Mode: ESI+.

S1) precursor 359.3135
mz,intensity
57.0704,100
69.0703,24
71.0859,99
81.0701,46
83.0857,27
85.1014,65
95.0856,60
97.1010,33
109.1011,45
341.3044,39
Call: MG 18:0, C21H42O4, [M+H]+ (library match). Elutes at 21.5 min.
Fragment ions: 341.3044: C21H41O3+ | 109.1011: C8H13+ | 97.1010: C7H13+ | 95.0856: C7H11+ | 85.1014: C6H13+ | 83.0857: C6H11+ | 81.0701: C6H9+ | 71.0859: C5H11+ | 69.0703: C5H9+ | 57.0704: C4H9+

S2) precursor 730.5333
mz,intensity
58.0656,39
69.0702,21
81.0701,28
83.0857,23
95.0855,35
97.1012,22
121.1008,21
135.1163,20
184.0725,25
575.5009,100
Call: C40H77NO8P+; most likely C40H76NO8P as [M+H]+. No structure assigned. Class: Glycerophospholipids. Estimated probability 0.99. Elutes at 21.6 min.
Candidates for C40H76NO8P [M+H]+, with the chance of each: PE-NMe(18:1(11Z)/16:1(9Z)), CCCCCCC=CCCCCCCCCCC(=O)OCC(COP(=O)(O)OCCNC)OC(=O)CCCCCCCC=CCCCCCC: 0.17 | PE-NMe(16:1(9Z)/18:1(9Z)), CCCCCCC=CCCCCCCCC(=O)OCC(COP(=O)(O)OCCNC)OC(=O)CCCCCCCC=CCCCCCCCC: 0.15 | other: 0.68
Fragment ions: 575.5009: C37H67O4+ | 184.0725: C5H15NO4P+ | 135.1163: C10H15+ | 121.1008: C9H13+ | 97.1012: C7H13+ | 95.0855: C7H11+ | 83.0857: C6H11+ | 81.0701: C6H9+ | 69.0702: C5H9+ | 58.0656: C3H8N+

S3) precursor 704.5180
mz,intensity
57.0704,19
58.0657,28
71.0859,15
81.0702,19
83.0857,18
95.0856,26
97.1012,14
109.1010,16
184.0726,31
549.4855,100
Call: C38H75NO8P+; most likely C38H74NO8P as [M+H]+. No structure assigned. Class: Glycerophospholipids. Estimated probability 1.00. Elutes at 21.9 min.
Candidates for C38H74NO8P [M+H]+, with the chance of each: CCCCCCC=CCCCCCCCC(=O)OC(COC(=O)CCCCCCCCCCCCCCC)COP(=O)(O)OCCNC: 0.45 | CCCCC=CCCCCCCCC(=O)OC(COC(=O)CCCCCCCCCCCCCCCCC)COP(=O)(O)OCCNC: 0.03 | other: 0.52
Fragment ions: 549.4855: C35H65O4+ | 184.0726: C5H15NO4P+ | 109.1010: C8H13+ | 97.1012: C7H13+ | 95.0856: C7H11+ | 83.0857: C6H11+ | 81.0702: C6H9+ | 71.0859: C5H11+ | 58.0657: C3H8N+ | 57.0704: C4H9+

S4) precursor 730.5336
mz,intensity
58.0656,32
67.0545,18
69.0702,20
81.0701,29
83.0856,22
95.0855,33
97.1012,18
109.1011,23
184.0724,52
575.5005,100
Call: Lipid: PC 32:2 (C40H76NO8P, [M+H]+). Elutes at 20.8 min.
Fragment ions: 575.5005: C37H67O4+ | 184.0724: C5H15NO4P+ | 109.1011: C8H13+ | 97.1012: C7H13+ | 95.0855: C7H11+ | 83.0856: C6H11+ | 81.0701: C6H9+ | 69.0702: C5H9+ | 67.0545: C5H7+ | 58.0656: C3H8N+

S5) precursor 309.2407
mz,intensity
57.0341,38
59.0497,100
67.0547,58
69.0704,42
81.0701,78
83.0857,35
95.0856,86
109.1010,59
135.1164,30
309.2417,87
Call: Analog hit: MG 18:1 | [M+H-H2O]+ | delta -30.0470 | -C2H6. Ion formula C19H33O3+. The formula is firmer than the structure. Elutes at 22.2 min.
Fragment ions: 309.2417: C19H33O3+ (precursor) | 135.1164: C10H15+ | 109.1010: C8H13+ | 95.0856: C7H11+ | 83.0857: C6H11+ | 81.0701: C6H9+ | 69.0704: C5H9+ | 67.0547: C5H7+ | 57.0341: C3H5O+

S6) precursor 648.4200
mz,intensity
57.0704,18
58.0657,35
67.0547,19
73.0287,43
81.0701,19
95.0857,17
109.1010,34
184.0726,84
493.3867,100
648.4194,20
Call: C33H63NO9P+; most likely C33H62NO9P as [M+H]+. No structure assigned. Class: Glycerophospholipids. Estimated probability 0.91. Elutes at 21.6 min.
Candidates for C33H62NO9P [M+H]+, with the chance of each: CCCCCCCCC=CCCCCCCCC(=O)OCC(COP(=O)(O)OCCNC)OC(=O)CCCCCCCC=O (in silico): 0.15 | other: 0.85
Fragment ions: 648.4194: C33H63NO9P+ (precursor) | 493.3867: C30H53O5+ | 184.0726: C5H15NO4P+ | 109.1010: C8H13+ | 95.0857: C7H11+ | 81.0701: C6H9+ | 73.0287: C3H5O2+ | 67.0547: C5H7+ | 58.0657: C3H8N+ | 57.0704: C4H9+

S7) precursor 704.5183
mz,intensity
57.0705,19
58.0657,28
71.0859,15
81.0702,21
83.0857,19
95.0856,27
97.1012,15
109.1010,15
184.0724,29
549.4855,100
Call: C38H75NO8P+; most likely C38H74NO8P as [M+H]+. No structure assigned. Class: Glycerophospholipids. Estimated probability 1.00. Elutes at 21.6 min.
Candidates for C38H74NO8P [M+H]+, with the chance of each: CCCCCCC=CCCCCCCCC(=O)OC(COC(=O)CCCCCCCCCCCCCCC)COP(=O)(O)OCCNC: 0.45 | CCCCC=CCCCCCCCC(=O)OC(COC(=O)CCCCCCCCCCCCCCCCC)COP(=O)(O)OCCNC: 0.03 | other: 0.52
Fragment ions: 549.4855: C35H65O4+ | 184.0724: C5H15NO4P+ | 109.1010: C8H13+ | 97.1012: C7H13+ | 95.0856: C7H11+ | 83.0857: C6H11+ | 81.0702: C6H9+ | 71.0859: C5H11+ | 58.0657: C3H8N+ | 57.0705: C4H9+

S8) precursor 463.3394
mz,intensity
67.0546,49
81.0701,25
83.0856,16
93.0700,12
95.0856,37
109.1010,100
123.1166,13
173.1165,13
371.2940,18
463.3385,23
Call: Composition C28H47O5+; not identified further. Estimated probability 0.93. Elutes at 21.7 min.
Fragment ions: 463.3385: C28H47O5+ (precursor) | 371.2940: C25H39O2+ | 173.1165: C9H17O3+ | 123.1166: C9H15+ | 109.1010: C8H13+ | 95.0856: C7H11+ | 93.0700: C7H9+ | 83.0856: C6H11+ | 81.0701: C6H9+ | 67.0546: C5H7+

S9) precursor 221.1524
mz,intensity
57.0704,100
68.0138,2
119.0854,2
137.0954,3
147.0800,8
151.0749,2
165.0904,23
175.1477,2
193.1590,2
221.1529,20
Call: Composition C14H21O2+; not identified further. Class: Prenol lipids. Estimated probability 1.00. Elutes at 21.4 min.
Fragment ions: 221.1529: C14H21O2+ (precursor) | 165.0904: C10H13O2+ | 147.0800: C10H11O+ | 57.0704: C4H9+

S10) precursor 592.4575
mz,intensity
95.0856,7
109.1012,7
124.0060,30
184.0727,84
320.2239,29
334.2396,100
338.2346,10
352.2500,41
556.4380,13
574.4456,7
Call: Ion C32H66NO6S+; neutral C32H65NO6S, RDBE 1; structure open. Elutes at 22.6 min.
Fragment ions: 556.4380: C32H62NO4S+ | 352.2500: C17H38NO4S+ | 338.2346: C16H36NO4S+ | 334.2396: C17H36NO3S+ | 320.2239: C16H34NO3S+ | 184.0727: C9H12O4+• | 124.0060: C2H6NO3S+ | 109.1012: C8H13+ | 95.0856: C7H11+

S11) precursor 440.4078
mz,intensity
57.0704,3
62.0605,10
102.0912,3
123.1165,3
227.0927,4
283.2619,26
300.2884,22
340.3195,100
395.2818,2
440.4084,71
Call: C27H54NO3+; most likely C27H53NO3 as [M+H]+. No structure assigned. Estimated probability 0.95. Elutes at 22.0 min.
Candidates for C27H53NO3 [M+H]+, with the chance of each: CCCCCCCCCCCCCCCC(=O)OCCN1C(C)(C)CC(O)CC1(C)C (in silico): 0.20 | other: 0.80
Fragment ions: 440.4084: C27H54NO3+ (precursor) | 340.3195: C21H42NO2+ | 300.2884: C18H38NO2+ | 283.2619: C18H35O2+ | 62.0605: C2H8NO+

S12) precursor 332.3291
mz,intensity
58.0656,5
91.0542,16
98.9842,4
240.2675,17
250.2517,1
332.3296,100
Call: Composition C23H42N+; not identified further. Estimated probability 1.00. Elutes at 21.3 min.
Fragment ions: 332.3296: C23H42N+ (precursor) | 250.2517: C17H32N+ | 240.2675: C16H34N+ | 91.0542: C7H7+ | 58.0656: C3H8N+

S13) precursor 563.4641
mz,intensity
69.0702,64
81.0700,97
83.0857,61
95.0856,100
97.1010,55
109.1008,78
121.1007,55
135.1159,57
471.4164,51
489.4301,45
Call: Tentative composition C35H63O5+. Estimated probability 0.79. Elutes at 21.4 min.
Fragment ions: 489.4301: C32H57O3+ | 471.4164: C32H55O2+ | 135.1159: C10H15+ | 121.1007: C9H13+ | 109.1008: C8H13+ | 97.1010: C7H13+ | 95.0856: C7H11+ | 83.0857: C6H11+ | 81.0700: C6H9+ | 69.0702: C5H9+

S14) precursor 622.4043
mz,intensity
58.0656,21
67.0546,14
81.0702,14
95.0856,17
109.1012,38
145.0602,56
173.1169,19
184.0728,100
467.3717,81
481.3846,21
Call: Composition C31H61NO9P+; not identified further. Class: Glycerophospholipids. Estimated probability 0.98. Elutes at 21.6 min.
Fragment ions: 467.3717: C28H51O5+ | 184.0728: C5H15NO4P+ | 173.1169: C9H17O3+ | 109.1012: C8H13+ | 95.0856: C7H11+ | 81.0702: C6H9+ | 67.0546: C5H7+ | 58.0656: C3H8N+

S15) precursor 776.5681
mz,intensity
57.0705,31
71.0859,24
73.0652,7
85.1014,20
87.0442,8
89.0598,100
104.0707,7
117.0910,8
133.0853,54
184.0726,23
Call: C38H82NO14+; most likely C38H78O14 as [M+NH4]+. No structure assigned. Class: Organooxygen compounds. Estimated probability 0.90. Elutes at 21.9 min.
Candidates for C38H78O14 [M+NH4]+, with the chance of each: CCCCCCCCCCCCOCCOCCOCCOCCOCCOCCOCCOCCOCCOCCOCCOCCOCCO: 0.47 | other: 0.53
Fragment ions: 184.0726: C9H12O4+• | 133.0853: C6H13O3+ | 117.0910: C6H13O2+ | 89.0598: C4H9O2+ | 87.0442: C4H7O2+ | 85.1014: C6H13+ | 73.0652: C4H9O+ | 71.0859: C5H11+ | 57.0705: C4H9+

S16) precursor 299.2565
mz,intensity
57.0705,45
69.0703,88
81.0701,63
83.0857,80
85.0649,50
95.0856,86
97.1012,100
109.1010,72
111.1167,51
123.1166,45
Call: Composition C18H35O3+; not identified further. Estimated probability 1.00. Elutes at 22.3 min.
Fragment ions: 123.1166: C9H15+ | 111.1167: C8H15+ | 109.1010: C8H13+ | 97.1012: C7H13+ | 95.0856: C7H11+ | 85.0649: C5H9O+ | 83.0857: C6H11+ | 81.0701: C6H9+ | 69.0703: C5H9+ | 57.0705: C4H9+

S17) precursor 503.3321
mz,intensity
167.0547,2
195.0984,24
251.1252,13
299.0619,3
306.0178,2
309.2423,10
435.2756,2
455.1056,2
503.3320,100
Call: C28H48NaO6+; most likely C28H48O6 as [M+Na]+. No structure assigned. Estimated probability 0.98. Elutes at 21.7 min.
Fragment ions: 503.3320: C28H48NaO6+ (precursor) | 309.2423: C19H33O3+ | 251.1252: C12H20NaO4+ | 195.0984: C9H16NaO3+ | 167.0547: C5H11O6+

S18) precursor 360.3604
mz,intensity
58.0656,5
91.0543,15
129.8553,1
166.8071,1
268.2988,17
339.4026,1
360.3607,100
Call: Cetalkonium, CCCCCCCCCCCCCCCC[N+](C)(C)Cc1ccccc1 or a close isomer (C25H46N, [M]+). Class: Benzene and substituted derivatives. Estimated probability 0.97. Elutes at 22.9 min.
Candidates for C25H46N [M]+, with the chance of each: Cetalkonium, CCCCCCCCCCCCCCCC[N+](C)(C)Cc1ccccc1: 0.97 | other: 0.03
Fragment ions: 360.3607: C25H46N+ (precursor) | 268.2988: C18H38N+ | 91.0543: C7H7+ | 58.0656: C3H8N+

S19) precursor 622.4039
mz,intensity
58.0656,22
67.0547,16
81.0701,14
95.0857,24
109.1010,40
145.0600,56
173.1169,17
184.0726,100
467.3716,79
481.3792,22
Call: Composition C31H61NO9P+; not identified further. Class: Glycerophospholipids. Estimated probability 0.98. Elutes at 21.9 min.
Fragment ions: 481.3792: C29H54O3P+ | 467.3716: C28H51O5+ | 184.0726: C5H15NO4P+ | 173.1169: C9H17O3+ | 109.1010: C8H13+ | 95.0857: C7H11+ | 81.0701: C6H9+ | 67.0547: C5H7+ | 58.0656: C3H8N+

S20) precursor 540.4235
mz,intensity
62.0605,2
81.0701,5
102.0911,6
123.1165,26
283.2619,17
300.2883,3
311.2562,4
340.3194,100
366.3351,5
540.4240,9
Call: Composition C31H58NO6+; not identified further. Class: Fatty Acyls. Estimated probability 0.99. Elutes at 22.2 min.
Fragment ions: 540.4240: C31H58NO6+ (precursor) | 366.3351: C23H44NO2+ | 340.3194: C21H42NO2+ | 283.2619: C18H35O2+ | 123.1165: C9H15+ | 102.0911: C5H12NO+ | 81.0701: C6H9+

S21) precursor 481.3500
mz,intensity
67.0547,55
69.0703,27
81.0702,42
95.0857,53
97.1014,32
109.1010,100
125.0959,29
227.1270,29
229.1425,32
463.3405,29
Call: Composition C28H49O6+; not identified further. Estimated probability 0.94. Elutes at 22.6 min.
Fragment ions: 463.3405: C28H47O5+ | 229.1425: C12H21O4+ | 227.1270: C12H19O4+ | 125.0959: C8H13O+ | 109.1010: C8H13+ | 97.1014: C7H13+ | 95.0857: C7H11+ | 81.0702: C6H9+ | 69.0703: C5H9+ | 67.0547: C5H7+

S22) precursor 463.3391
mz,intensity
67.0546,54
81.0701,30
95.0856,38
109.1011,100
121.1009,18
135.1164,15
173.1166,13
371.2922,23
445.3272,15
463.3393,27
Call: Composition C28H47O5+; not identified further. Estimated probability 0.93. Elutes at 22.4 min.
Fragment ions: 463.3393: C28H47O5+ (precursor) | 371.2922: C25H39O2+ | 173.1166: C9H17O3+ | 135.1164: C10H15+ | 121.1009: C9H13+ | 109.1011: C8H13+ | 95.0856: C7H11+ | 81.0701: C6H9+ | 67.0546: C5H7+

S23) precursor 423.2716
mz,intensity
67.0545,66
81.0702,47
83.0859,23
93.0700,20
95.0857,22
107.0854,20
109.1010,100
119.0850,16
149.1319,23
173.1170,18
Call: Composition C24H39O6+; not identified further. Class: Fatty Acyls. Estimated probability 0.98. Elutes at 22.8 min.
Fragment ions: 173.1170: C9H17O3+ | 149.1319: C11H17+ | 119.0850: C9H11+ | 109.1010: C8H13+ | 107.0854: C8H11+ | 95.0857: C7H11+ | 93.0700: C7H9+ | 83.0859: C6H11+ | 81.0702: C6H9+ | 67.0545: C5H7+

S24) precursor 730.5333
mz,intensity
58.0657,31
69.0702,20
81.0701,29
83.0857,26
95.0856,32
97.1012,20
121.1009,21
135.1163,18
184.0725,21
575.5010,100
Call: C40H77NO8P+; most likely C40H76NO8P as [M+H]+. No structure assigned. Class: Glycerophospholipids. Estimated probability 0.99. Elutes at 22.0 min.
Candidates for C40H76NO8P [M+H]+, with the chance of each: PE-NMe(18:1(11Z)/16:1(9Z)), CCCCCCC=CCCCCCCCCCC(=O)OCC(COP(=O)(O)OCCNC)OC(=O)CCCCCCCC=CCCCCCC: 0.17 | PE-NMe(16:1(9Z)/18:1(9Z)), CCCCCCC=CCCCCCCCC(=O)OCC(COP(=O)(O)OCCNC)OC(=O)CCCCCCCC=CCCCCCCCC: 0.15 | other: 0.68
Fragment ions: 575.5010: C37H67O4+ | 184.0725: C5H15NO4P+ | 135.1163: C10H15+ | 121.1009: C9H13+ | 97.1012: C7H13+ | 95.0856: C7H11+ | 83.0857: C6H11+ | 81.0701: C6H9+ | 69.0702: C5H9+ | 58.0657: C3H8N+

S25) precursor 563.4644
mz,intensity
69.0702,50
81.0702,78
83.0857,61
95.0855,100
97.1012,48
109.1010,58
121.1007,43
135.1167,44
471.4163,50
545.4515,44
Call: Tentative composition C35H63O5+. Estimated probability 0.79. Elutes at 21.8 min.
Fragment ions: 135.1167: C10H15+ | 121.1007: C9H13+ | 109.1010: C8H13+ | 97.1012: C7H13+ | 95.0855: C7H11+ | 83.0857: C6H11+ | 81.0702: C6H9+ | 69.0702: C5H9+

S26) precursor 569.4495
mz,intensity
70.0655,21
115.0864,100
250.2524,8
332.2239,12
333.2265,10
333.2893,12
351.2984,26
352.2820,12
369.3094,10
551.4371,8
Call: Formula only (level 4): C32H60N2O6, [M+H]+. Elutes at 21.6 min.
Fragment ions: 369.3094: C21H41N2O3+ | 351.2984: C21H39N2O2+ | 333.2893: C21H37N2O+ | 333.2265: C17H33O6+ | 250.2524: C17H32N+ | 115.0864: C5H11N2O+ | 70.0655: C4H8N+

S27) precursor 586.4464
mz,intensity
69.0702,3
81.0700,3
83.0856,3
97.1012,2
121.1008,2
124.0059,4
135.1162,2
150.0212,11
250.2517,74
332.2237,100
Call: Composition C33H64NO5S+; not identified further. Class: Fatty Acyls. Estimated probability 0.97. Elutes at 21.6 min.
Candidates, with the chance of each: CC(C)CCCCCCCCCC=CC(O)C(CS(=O)(=O)O)NC(=O)C(O)CCCCCCCCCCCC(C)C as [M+H-H2O]+ (in silico): 0.17 | CCCCCCC=CCCCCCCCC(=O)NC(CS(=O)(=O)O)C(O)C=CCCCCCCCCCCCC as [M+H]+: 0.06 | other: 0.77
Fragment ions: 332.2237: C17H34NO3S+ | 250.2517: C17H32N+ | 150.0212: C4H8NO3S+ | 124.0059: C2H6NO3S+

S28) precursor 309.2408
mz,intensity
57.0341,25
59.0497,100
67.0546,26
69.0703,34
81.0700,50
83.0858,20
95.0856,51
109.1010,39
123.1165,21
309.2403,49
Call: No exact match. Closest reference: FA 20:3 ([M+H]+ 307.2632), shifted by +1.9793 (+O -CH2). Ion C19H33O3+, neutral C19H32O3. The scaffold is a hypothesis. Elutes at 21.0 min.
Fragment ions: 309.2403: C19H33O3+ (precursor) | 123.1165: C9H15+ | 109.1010: C8H13+ | 95.0856: C7H11+ | 83.0858: C6H11+ | 81.0700: C6H9+ | 69.0703: C5H9+ | 67.0546: C5H7+ | 59.0497: C3H7O+ | 57.0341: C3H5O+

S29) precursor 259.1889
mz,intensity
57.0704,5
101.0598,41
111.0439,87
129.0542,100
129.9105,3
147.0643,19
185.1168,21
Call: Putatively dibutyladipate (C14H26O4, [M+H]+): CCCCOC(=O)CCCCC(=O)OCCCC. Class: Lipids and lipid-like molecules > Fatty Acyls. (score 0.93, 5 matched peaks). Elutes at 21.1 min.
Fragment ions: 185.1168: C10H17O3+ (piece *C(=O)CCCCC(=O)OCCCC) | 147.0643: C6H11O4+ | 129.0542: C6H9O3+ | 111.0439: C6H7O2+ | 101.0598: C5H9O2+ (piece *C(=O)OCCCC)

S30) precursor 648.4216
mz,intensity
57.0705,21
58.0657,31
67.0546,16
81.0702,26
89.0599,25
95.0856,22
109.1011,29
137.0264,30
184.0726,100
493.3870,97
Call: C33H63NO9P+; most likely C33H62NO9P as [M+H]+. No structure assigned. Estimated probability 0.90. Elutes at 21.3 min.
Candidates for C33H62NO9P [M+H]+, with the chance of each: CCCCCCCCC=CCCCCCCCC(=O)OCC(COP(=O)(O)OCCNC)OC(=O)CCCCCCCC=O (in silico): 0.15 | other: 0.85
Fragment ions: 493.3870: C30H53O5+ | 184.0726: C5H15NO4P+ | 109.1011: C8H13+ | 95.0856: C7H11+ | 81.0702: C6H9+ | 67.0546: C5H7+ | 58.0657: C3H8N+ | 57.0705: C4H9+

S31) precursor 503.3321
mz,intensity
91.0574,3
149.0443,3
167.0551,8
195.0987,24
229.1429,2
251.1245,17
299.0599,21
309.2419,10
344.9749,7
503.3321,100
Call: C28H48NaO6+; most likely C28H48O6 as [M+Na]+. No structure assigned. Estimated probability 0.95. Elutes at 22.9 min.
Fragment ions: 503.3321: C28H48NaO6+ (precursor) | 309.2419: C19H33O3+ | 251.1245: C12H20NaO4+ | 229.1429: C12H21O4+ | 195.0987: C9H16NaO3+ | 167.0551: C5H11O6+ | 149.0443: C5H9O5+

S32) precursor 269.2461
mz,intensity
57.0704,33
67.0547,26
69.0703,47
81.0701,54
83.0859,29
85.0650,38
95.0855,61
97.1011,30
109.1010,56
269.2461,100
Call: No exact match. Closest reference: FA 18:1 ([M+H]+ 283.2632), shifted by -14.0157 (-CH2). Likely C17H32O2, observed as [M+H]+. Most simply one CH2 fewer (demethylated form or lower homolog), position undetermined. The link is tentative. Elutes at 22.7 min.
Fragment ions: 269.2461: C17H33O2+ (precursor) | 109.1010: C8H13+ | 97.1011: C7H13+ | 95.0855: C7H11+ | 85.0650: C5H9O+ | 83.0859: C6H11+ | 81.0701: C6H9+ | 69.0703: C5H9+ | 67.0547: C5H7+ | 57.0704: C4H9+

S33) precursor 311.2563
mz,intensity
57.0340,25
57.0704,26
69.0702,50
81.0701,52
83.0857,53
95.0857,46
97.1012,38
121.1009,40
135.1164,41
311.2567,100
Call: Composition C19H35O3+; not identified further. Class: Glycerolipids. Estimated probability 1.00. Elutes at 22.0 min.
Fragment ions: 311.2567: C19H35O3+ (precursor) | 135.1164: C10H15+ | 121.1009: C9H13+ | 97.1012: C7H13+ | 95.0857: C7H11+ | 83.0857: C6H11+ | 81.0701: C6H9+ | 69.0702: C5H9+ | 57.0704: C4H9+ | 57.0340: C3H5O+

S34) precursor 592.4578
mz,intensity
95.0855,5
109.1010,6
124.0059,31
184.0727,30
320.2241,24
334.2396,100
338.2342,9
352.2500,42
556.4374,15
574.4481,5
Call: C32H66NO6S+; most likely C32H65NO6S as [M+H]+. No structure assigned. Class: Fatty Acyls. Estimated probability 0.95. Elutes at 22.1 min.
Candidates for C32H65NO6S [M+H]+, with the chance of each: CC(C)CCCCCCCCCCCC(O)C(CS(=O)(=O)O)NC(=O)C(O)CCCCCCCCCCC(C)C: 0.23 | CCCCCCCCCCCCCCC(O)C(CS(=O)(=O)O)NC(=O)C(O)CCCCCCCCCCCCC: 0.03 | other: 0.74
Fragment ions: 574.4481: C32H64NO5S+ | 556.4374: C32H62NO4S+ | 352.2500: C17H38NO4S+ | 338.2342: C16H36NO4S+ | 334.2396: C17H36NO3S+ | 320.2241: C16H34NO3S+ | 184.0727: C9H12O4+• | 124.0059: C2H6NO3S+ | 109.1010: C8H13+ | 95.0855: C7H11+

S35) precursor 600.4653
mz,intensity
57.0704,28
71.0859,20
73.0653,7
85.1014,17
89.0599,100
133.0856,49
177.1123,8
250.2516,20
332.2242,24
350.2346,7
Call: Composition C30H66NO10+; not identified further. Class: Organooxygen compounds. Estimated probability 1.00. Elutes at 22.3 min.
Fragment ions: 250.2516: C17H32N+ | 177.1123: C8H17O4+ | 133.0856: C6H13O3+ | 89.0599: C4H9O2+ | 85.1014: C6H13+ | 73.0653: C4H9O+ | 71.0859: C5H11+ | 57.0704: C4H9+

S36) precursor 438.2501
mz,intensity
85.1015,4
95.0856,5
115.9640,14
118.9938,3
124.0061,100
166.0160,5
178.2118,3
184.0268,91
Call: C20H40NO7S+; most likely C20H39NO7S as [M+H]+. No structure assigned. Class: Carboxylic acids and derivatives. Estimated probability 0.95. Elutes at 22.4 min.
Fragment ions: 184.0268: C4H10NO5S+ | 166.0160: C4H8NO4S+ | 124.0061: C2H6NO3S+ | 95.0856: C7H11+ | 85.1015: C6H13+

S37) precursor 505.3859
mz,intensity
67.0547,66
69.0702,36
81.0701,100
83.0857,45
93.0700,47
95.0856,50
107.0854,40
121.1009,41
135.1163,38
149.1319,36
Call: Composition C31H53O5+; not identified further. Estimated probability 0.93. Elutes at 22.8 min.
Fragment ions: 149.1319: C11H17+ | 135.1163: C10H15+ | 121.1009: C9H13+ | 107.0854: C8H11+ | 95.0856: C7H11+ | 93.0700: C7H9+ | 83.0857: C6H11+ | 81.0701: C6H9+ | 69.0702: C5H9+ | 67.0547: C5H7+

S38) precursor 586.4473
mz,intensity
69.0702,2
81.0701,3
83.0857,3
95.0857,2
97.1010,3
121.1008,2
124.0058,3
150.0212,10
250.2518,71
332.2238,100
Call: Composition C33H64NO5S+; not identified further. Class: Fatty Acyls. Estimated probability 0.97. Elutes at 21.1 min.
Candidates, with the chance of each: CC(C)CCCCCCCCCC=CC(O)C(CS(=O)(=O)O)NC(=O)C(O)CCCCCCCCCCCC(C)C as [M+H-H2O]+ (in silico): 0.17 | CCCCCCC=CCCCCCCCC(=O)NC(CS(=O)(=O)O)C(O)C=CCCCCCCCCCCCC as [M+H]+: 0.06 | other: 0.77
Fragment ions: 332.2238: C17H34NO3S+ | 250.2518: C17H32N+ | 150.0212: C4H8NO3S+

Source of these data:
Source: Olleya algicola
Acquired on: Q Exactive Plus
Preparation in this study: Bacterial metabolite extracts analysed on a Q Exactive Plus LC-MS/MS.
Setting: Wadden Sea isolate
Material: bacterial metabolite extract
Project: microbeMASST submission MPI Bremen
Tags: Bacteria, Metabolite extract
Accession: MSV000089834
